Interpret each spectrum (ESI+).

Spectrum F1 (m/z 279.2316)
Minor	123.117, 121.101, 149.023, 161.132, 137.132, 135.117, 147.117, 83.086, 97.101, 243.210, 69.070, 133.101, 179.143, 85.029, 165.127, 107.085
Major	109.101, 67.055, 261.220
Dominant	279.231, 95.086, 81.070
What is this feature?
Ion formula C18H31O2+; adduct and structure open. Likely class: Fatty Acyls. Retention 11.6 min.
Peaks:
- m/z 279.231 C18H31O2+ precursor
- m/z 261.220 C18H29O+ (loss of H2O)
- m/z 243.210 C18H27+ (loss of 2 H2O)
- m/z 179.143 C12H19O+
- m/z 165.127 C11H17O+
- m/z 161.132 C12H17+
- m/z 147.117 C11H15+
- m/z 137.132 C10H17+
- m/z 135.117 C10H15+
- m/z 133.101 C10H13+
- m/z 123.117 C9H15+
- m/z 121.101 C9H13+
- m/z 109.101 C8H13+
- m/z 107.085 C8H11+
- m/z 97.101 C7H13+
- m/z 95.086 C7H11+
- m/z 85.029 C4H5O2+
- m/z 83.086 C6H11+
- m/z 81.070 C6H9+
- m/z 69.070 C5H9+
- m/z 67.055 C5H7+

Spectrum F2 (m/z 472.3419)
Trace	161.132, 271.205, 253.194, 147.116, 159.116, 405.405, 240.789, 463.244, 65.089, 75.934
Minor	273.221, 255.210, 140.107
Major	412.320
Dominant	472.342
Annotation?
Ion formula C29H46NO4+; adduct and structure open. Likely class: Steroids and steroid derivatives. Retention 11.6 min.
Peaks:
- m/z 472.342 C29H46NO4+ precursor
- m/z 412.320 C27H42NO2+ (loss of C2H4O2)
- m/z 273.221 C19H29O+
- m/z 271.205 C19H27O+
- m/z 255.210 C19H27+
- m/z 253.194 C19H25+
- m/z 161.132 C12H17+
- m/z 140.107 C8H14NO+

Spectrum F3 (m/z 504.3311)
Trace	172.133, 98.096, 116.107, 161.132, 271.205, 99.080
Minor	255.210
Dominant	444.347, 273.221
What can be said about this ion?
Ion formula probably C29H46NO6+. Retention 11.7 min.
Peaks:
- m/z 273.221 C19H29O+
- m/z 255.210 C19H27+

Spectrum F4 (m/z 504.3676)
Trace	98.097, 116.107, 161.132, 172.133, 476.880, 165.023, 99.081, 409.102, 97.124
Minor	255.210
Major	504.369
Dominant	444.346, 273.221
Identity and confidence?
Ion formula C30H50NO5+; adduct and structure open. Likely class: Steroids and steroid derivatives. Retention 11.8 min.
Peaks:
- m/z 504.369 C30H50NO5+ precursor
- m/z 444.346 C28H46NO3+ (loss of C2H4O2)
- m/z 273.221 C19H29O+
- m/z 255.210 C19H27+
- m/z 161.132 C12H17+
- m/z 116.107 C6H14NO+
- m/z 98.097 C6H12N+

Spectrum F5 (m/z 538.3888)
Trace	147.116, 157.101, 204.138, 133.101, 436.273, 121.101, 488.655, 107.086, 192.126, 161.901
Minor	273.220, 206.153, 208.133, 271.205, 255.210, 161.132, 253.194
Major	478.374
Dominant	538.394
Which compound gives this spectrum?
Unknown. Retention 11.9 min.

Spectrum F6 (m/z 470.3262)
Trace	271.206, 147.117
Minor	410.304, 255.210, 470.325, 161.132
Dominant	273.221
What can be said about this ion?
C29H44NO4+; most likely C29H43NO4 as [M+H]+. No structure assigned. Retention 11.9 min.
Structure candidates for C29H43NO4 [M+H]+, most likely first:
- CC(=O)OC1CC2C3CCC4CC(O)CCC4(C)C3CCC2(C)C1C(C)c1ncc(C)cc1O (in silico) (0.17)
- CC(=O)OC1CC2C3CC=C4CC(O)CCC4(C)C3CCC2(C)C1C(C)C1=NCC(C)C(=O)C1 (0.05)
- other (0.78)
Peaks:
- m/z 470.325 C29H44NO4+ precursor
- m/z 410.304 C27H40NO2+ (loss of C2H4O2)
- m/z 273.221 C19H29O+
- m/z 255.210 C19H27+
- m/z 161.132 C12H17+

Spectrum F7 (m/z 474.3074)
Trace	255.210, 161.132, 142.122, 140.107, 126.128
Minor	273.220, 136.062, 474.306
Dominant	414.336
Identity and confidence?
No confident match or formula. Retention 11.9 min.

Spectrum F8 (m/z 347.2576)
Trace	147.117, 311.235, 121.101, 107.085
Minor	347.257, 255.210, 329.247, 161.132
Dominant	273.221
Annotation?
C22H35O3+; most likely C22H34O3 as [M+H]+. No structure assigned. Retention 12.0 min.
Structure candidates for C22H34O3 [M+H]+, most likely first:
- Androstanolone propionate, CCC(=O)OC1CCC2C3CCC4CC(=O)CCC4(C)C3CCC12C (0.12)
- CCC(=O)OC1CCC2(C)C(CCC3C4CCC(=O)C4(C)CCC32)C1 (0.07)
- CC1C(=O)OC2CC3C4CCC5CC(O)CCC5(C)C4CCC3(C)C21 (0.05)
- CCOC(=O)C1(C)CCCC2(C)C3CCC4(C)CC3(CCC12)CC4=O (0.04)
- other (0.72)
Peaks:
- m/z 347.257 C22H35O3+ precursor
- m/z 329.247 C22H33O2+ (loss of H2O)
- m/z 273.221 C19H29O+ (loss of C3H6O2)
- m/z 255.210 C19H27+ (loss of C3H8O3)
- m/z 161.132 C12H17+

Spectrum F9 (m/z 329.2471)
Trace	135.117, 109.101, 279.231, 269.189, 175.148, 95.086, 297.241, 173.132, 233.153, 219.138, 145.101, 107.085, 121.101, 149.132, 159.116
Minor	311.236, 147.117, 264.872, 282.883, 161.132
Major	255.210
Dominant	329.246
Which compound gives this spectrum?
Ion formula C22H33O2+; adduct and structure open. Likely class: Steroids and steroid derivatives. Retention 12.0 min.
Peaks:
- m/z 329.246 C22H33O2+ precursor
- m/z 311.236 C22H31O+ (loss of H2O)
- m/z 279.231 C18H31O2+ (loss of C4H2)
- m/z 269.189 C19H25O+ (loss of C3H8O)
- m/z 255.210 C19H27+ (loss of C3H6O2)
- m/z 233.153 C15H21O2+ (loss of C7H12)
- m/z 219.138 C14H19O2+
- m/z 175.148 C13H19+
- m/z 173.132 C13H17+
- m/z 161.132 C12H17+
- m/z 159.116 C12H15+
- m/z 149.132 C11H17+
- m/z 147.117 C11H15+
- m/z 145.101 C11H13+
- m/z 135.117 C10H15+
- m/z 121.101 C9H13+
- m/z 109.101 C8H13+
- m/z 107.085 C8H11+
- m/z 95.086 C7H11+

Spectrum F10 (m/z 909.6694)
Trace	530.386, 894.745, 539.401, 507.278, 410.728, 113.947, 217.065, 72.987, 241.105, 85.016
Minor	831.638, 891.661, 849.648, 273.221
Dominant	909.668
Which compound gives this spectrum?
No annotation. Retention 12.0 min.

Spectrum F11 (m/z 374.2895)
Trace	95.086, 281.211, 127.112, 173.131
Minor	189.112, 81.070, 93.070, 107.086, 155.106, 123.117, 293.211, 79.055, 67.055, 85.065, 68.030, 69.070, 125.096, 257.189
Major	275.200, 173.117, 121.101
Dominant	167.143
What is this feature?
Ion formula C20H40NO5+; adduct and structure open. Retention 12.1 min.
Peaks:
- m/z 293.211 C18H29O3+ (loss of C2H11NO2)
- m/z 281.211 C17H29O3+ (loss of C3H11NO2)
- m/z 275.200 C18H27O2+ (loss of C2H13NO3)
- m/z 257.189 C18H25O+
- m/z 189.112 C9H17O4+
- m/z 173.131 C13H17+
- m/z 173.117 C9H17O3+
- m/z 167.143 C11H19O+
- m/z 155.106 C9H15O2+
- m/z 127.112 C8H15O+
- m/z 125.096 C8H13O+
- m/z 123.117 C9H15+
- m/z 121.101 C9H13+
- m/z 107.086 C8H11+
- m/z 95.086 C7H11+
- m/z 93.070 C7H9+
- m/z 85.065 C5H9O+
- m/z 81.070 C6H9+
- m/z 79.055 C6H7+
- m/z 69.070 C5H9+
- m/z 67.055 C5H7+

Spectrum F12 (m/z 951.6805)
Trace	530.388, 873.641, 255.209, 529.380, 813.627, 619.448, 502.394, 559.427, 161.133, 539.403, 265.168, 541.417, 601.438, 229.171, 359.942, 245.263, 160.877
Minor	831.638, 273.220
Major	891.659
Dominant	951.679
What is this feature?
No confident match or formula. Retention 12.1 min.

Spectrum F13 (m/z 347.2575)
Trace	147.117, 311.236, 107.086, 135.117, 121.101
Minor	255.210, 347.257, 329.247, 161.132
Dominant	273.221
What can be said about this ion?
Ion formula C22H35O3+; adduct and structure open. Retention 12.1 min.
Peaks:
- m/z 347.257 C22H35O3+ precursor
- m/z 329.247 C22H33O2+ (loss of H2O)
- m/z 273.221 C19H29O+ (loss of C3H6O2)
- m/z 255.210 C19H27+ (loss of C3H8O3)
- m/z 161.132 C12H17+

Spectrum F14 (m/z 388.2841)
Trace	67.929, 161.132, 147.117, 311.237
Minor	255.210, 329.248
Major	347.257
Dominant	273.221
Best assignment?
Ion formula C24H38NO3+; adduct and structure open. Retention 12.2 min.
Peaks:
- m/z 347.257 C22H35O3+ (loss of C2H3N)
- m/z 329.248 C22H33O2+ (loss of C2H5NO)
- m/z 273.221 C19H29O+
- m/z 255.210 C19H27+

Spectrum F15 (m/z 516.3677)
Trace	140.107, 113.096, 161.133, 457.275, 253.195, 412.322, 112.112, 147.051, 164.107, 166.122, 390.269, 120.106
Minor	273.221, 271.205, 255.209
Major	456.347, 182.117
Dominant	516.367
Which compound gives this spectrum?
Ion formula probably C31H50NO5+. Likely class: Steroids and steroid derivatives. Retention 12.2 min.
Peaks:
- m/z 516.367 C31H50NO5+ precursor
- m/z 456.347 C29H46NO3+ (loss of C2H4O2)
- m/z 412.322 C27H42NO2+
- m/z 273.221 C19H29O+
- m/z 271.205 C19H27O+
- m/z 253.195 C19H25+
- m/z 182.117 C10H16NO2+
- m/z 161.133 C12H17+
- m/z 140.107 C8H14NO+
- m/z 113.096 C7H13O+

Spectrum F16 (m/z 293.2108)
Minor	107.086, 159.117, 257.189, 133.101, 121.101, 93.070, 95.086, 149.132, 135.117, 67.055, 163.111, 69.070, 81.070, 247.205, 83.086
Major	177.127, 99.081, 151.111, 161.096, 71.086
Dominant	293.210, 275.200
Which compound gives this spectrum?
Ion formula C18H29O3+; adduct and structure open. Retention 12.6 min.
Peaks:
- m/z 293.210 C18H29O3+ precursor
- m/z 275.200 C18H27O2+ (loss of H2O)
- m/z 257.189 C18H25O+ (loss of 2 H2O)
- m/z 247.205 C17H27O+ (loss of CH2O2)
- m/z 177.127 C12H17O+
- m/z 163.111 C11H15O+
- m/z 161.096 C11H13O+
- m/z 159.117 C12H15+
- m/z 151.111 C10H15O+
- m/z 149.132 C11H17+
- m/z 135.117 C10H15+
- m/z 133.101 C10H13+
- m/z 121.101 C9H13+
- m/z 107.086 C8H11+
- m/z 99.081 C6H11O+
- m/z 95.086 C7H11+
- m/z 93.070 C7H9+
- m/z 83.086 C6H11+
- m/z 81.070 C6H9+
- m/z 71.086 C5H11+
- m/z 69.070 C5H9+
- m/z 67.055 C5H7+

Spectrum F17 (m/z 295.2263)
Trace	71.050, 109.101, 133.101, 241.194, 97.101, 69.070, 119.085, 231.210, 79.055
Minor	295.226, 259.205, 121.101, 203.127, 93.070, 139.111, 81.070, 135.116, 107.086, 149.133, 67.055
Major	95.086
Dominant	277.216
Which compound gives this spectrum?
Ion formula C18H31O3+; adduct and structure open. Retention 12.8 min.
Peaks:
- m/z 295.226 C18H31O3+ precursor
- m/z 277.216 C18H29O2+ (loss of H2O)
- m/z 259.205 C18H27O+ (loss of 2 H2O)
- m/z 149.133 C11H17+
- m/z 139.111 C9H15O+
- m/z 135.116 C10H15+
- m/z 133.101 C10H13+
- m/z 121.101 C9H13+
- m/z 109.101 C8H13+
- m/z 107.086 C8H11+
- m/z 95.086 C7H11+
- m/z 93.070 C7H9+
- m/z 81.070 C6H9+
- m/z 71.050 C4H7O+
- m/z 67.055 C5H7+

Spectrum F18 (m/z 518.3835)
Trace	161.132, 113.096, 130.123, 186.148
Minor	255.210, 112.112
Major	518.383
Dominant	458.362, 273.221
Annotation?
Ion formula C31H52NO5+; adduct and structure open. Likely class: Steroids and steroid derivatives. Retention 12.9 min.
Peaks:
- m/z 518.383 C31H52NO5+ precursor
- m/z 458.362 C29H48NO3+ (loss of C2H4O2)
- m/z 273.221 C19H29O+
- m/z 255.210 C19H27+
- m/z 161.132 C12H17+
- m/z 112.112 C7H14N+

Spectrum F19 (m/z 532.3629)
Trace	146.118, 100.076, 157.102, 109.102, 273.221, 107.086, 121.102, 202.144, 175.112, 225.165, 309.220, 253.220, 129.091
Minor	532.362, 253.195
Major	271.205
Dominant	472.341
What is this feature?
Ion formula C31H50NO6+; adduct and structure open. Likely class: Steroids and steroid derivatives. Retention 12.9 min.
Peaks:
- m/z 532.362 C31H50NO6+ precursor
- m/z 472.341 C29H46NO4+ (loss of C2H4O2)
- m/z 271.205 C19H27O+
- m/z 253.195 C19H25+
- m/z 146.118 C7H16NO2+

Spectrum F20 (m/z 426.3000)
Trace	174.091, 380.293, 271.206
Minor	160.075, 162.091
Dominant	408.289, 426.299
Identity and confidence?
C27H40NO3+; most likely C27H39NO3 as [M+H]+. No structure assigned. Likely class: Steroids and steroid derivatives. Retention 13.0 min.
Structure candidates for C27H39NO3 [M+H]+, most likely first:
- CC1CCC2C(C)C3CCC4C(CC5C4C(O)CC4=CC(=O)CCC45C)C3C(=O)N2C1 (0.46)
- other (0.54)
Peaks:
- m/z 426.299 C27H40NO3+ precursor
- m/z 408.289 C27H38NO2+ (loss of H2O)
- m/z 162.091 C10H12NO+
- m/z 160.075 C10H10NO+

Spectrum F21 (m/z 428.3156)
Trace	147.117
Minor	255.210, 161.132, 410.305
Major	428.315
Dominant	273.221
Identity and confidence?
Ion formula C27H42NO3+; adduct and structure open. Likely class: Steroids and steroid derivatives. Retention 13.1 min.
Peaks:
- m/z 428.315 C27H42NO3+ precursor
- m/z 410.305 C27H40NO2+ (loss of H2O)
- m/z 273.221 C19H29O+
- m/z 255.210 C19H27+
- m/z 161.132 C12H17+

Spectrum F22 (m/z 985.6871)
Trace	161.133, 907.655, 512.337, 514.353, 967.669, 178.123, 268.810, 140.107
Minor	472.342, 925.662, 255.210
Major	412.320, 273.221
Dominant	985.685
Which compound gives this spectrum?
Unassigned. Retention 13.2 min.

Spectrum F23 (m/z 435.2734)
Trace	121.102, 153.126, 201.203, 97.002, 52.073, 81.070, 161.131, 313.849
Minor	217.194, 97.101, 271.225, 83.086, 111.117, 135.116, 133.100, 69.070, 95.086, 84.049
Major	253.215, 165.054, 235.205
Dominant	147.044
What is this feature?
C25H39O6+; most likely C25H38O6 as [M+H]+. No structure assigned. Retention 13.3 min.
Peaks:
- m/z 253.215 C16H29O2+
- m/z 235.205 C16H27O+
- m/z 217.194 C16H25+
- m/z 165.054 C9H9O3+
- m/z 147.044 C9H7O2+
- m/z 135.116 C10H15+
- m/z 133.100 C10H13+
- m/z 121.102 C9H13+
- m/z 111.117 C8H15+
- m/z 97.101 C7H13+
- m/z 95.086 C7H11+
- m/z 83.086 C6H11+
- m/z 81.070 C6H9+
- m/z 69.070 C5H9+

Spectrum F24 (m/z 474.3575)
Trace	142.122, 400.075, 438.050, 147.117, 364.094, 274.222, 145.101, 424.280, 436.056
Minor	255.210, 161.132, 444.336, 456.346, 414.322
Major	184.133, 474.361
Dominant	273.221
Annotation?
Ion formula C29H48NO4+; adduct and structure open. Likely class: Steroids and steroid derivatives. Retention 13.4 min.
Peaks:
- m/z 474.361 C29H48NO4+ precursor
- m/z 456.346 C29H46NO3+ (loss of H2O)
- m/z 273.221 C19H29O+
- m/z 255.210 C19H27+
- m/z 184.133 C10H18NO2+
- m/z 161.132 C12H17+

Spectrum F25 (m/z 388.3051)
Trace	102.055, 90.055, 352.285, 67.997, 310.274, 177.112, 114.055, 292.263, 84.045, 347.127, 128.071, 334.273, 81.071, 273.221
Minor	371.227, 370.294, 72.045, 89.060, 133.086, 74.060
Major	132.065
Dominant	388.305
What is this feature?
Ion formula C21H42NO5+; adduct and structure open. Retention 13.5 min.
Peaks:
- m/z 388.305 C21H42NO5+ precursor
- m/z 370.294 C21H40NO4+ (loss of H2O)
- m/z 352.285 C21H38NO3+ (loss of 2 H2O)
- m/z 310.274 C19H36NO2+ (loss of C2H6O3)
- m/z 292.263 C19H34NO+ (loss of C2H8O4)
- m/z 132.065 C5H10NO3+
- m/z 114.055 C5H8NO2+
- m/z 102.055 C4H8NO2+
- m/z 90.055 C3H8NO2+
- m/z 74.060 C3H8NO+
- m/z 72.045 C3H6NO+

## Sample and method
Source: Solanum pseudoquina
Mass spectrometer: Q Exactive Plus
Preparation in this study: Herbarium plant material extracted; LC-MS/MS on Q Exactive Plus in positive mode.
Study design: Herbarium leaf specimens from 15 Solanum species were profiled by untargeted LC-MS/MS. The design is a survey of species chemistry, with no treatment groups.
Method: positive mode, Q Exactive Plus
Material: herbarium plant specimen
Project: RFA Herbarium Solanum samples 2018
